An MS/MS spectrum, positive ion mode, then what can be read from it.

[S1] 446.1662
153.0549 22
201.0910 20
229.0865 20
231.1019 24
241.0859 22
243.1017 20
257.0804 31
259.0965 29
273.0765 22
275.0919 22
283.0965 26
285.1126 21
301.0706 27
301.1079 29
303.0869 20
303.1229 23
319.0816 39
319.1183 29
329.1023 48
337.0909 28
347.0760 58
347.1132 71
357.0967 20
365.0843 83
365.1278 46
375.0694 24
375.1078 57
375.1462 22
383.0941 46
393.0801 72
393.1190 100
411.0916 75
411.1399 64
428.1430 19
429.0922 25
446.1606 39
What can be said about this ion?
Ion C19H28NO11+, likely [M+NH4]+ of C19H24O11; structure open. Estimated probability 0.96. It comes off at 110 s.
Assigned peaks: 393.1190 = C19H21O9+ | 375.1078 = C19H19O8+ | 357.0967 = C19H17O7+ | 347.1132 = C18H19O7+ | 347.0760 = C17H15O8+ | 329.1023 = C18H17O6+ | 319.1183 = C17H19O6+ | 319.0816 = C16H15O7+ | 303.1229 = C17H19O5+ | 303.0869 = C16H15O6+ | 301.1079 = C17H17O5+ | 301.0706 = C16H13O6+ | 285.1126 = C17H17O4+ | 283.0965 = C17H15O4+ | 243.1017 = C15H15O3+ | 241.0859 = C15H13O3+ | 231.1019 = C14H15O3+ | 229.0865 = C14H13O3+ | 201.0910 = C13H13O2+ | 153.0549 = C8H9O3+

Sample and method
Source given for the study: environmental samples
Instrument: Q Exactive
Study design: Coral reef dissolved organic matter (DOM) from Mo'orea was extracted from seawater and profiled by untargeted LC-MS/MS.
Method: Q Exactive LC-MS/MS, PPL extract
Setting: coral reef, Mo'orea
Material: seawater DOM (PPL extract)
Project: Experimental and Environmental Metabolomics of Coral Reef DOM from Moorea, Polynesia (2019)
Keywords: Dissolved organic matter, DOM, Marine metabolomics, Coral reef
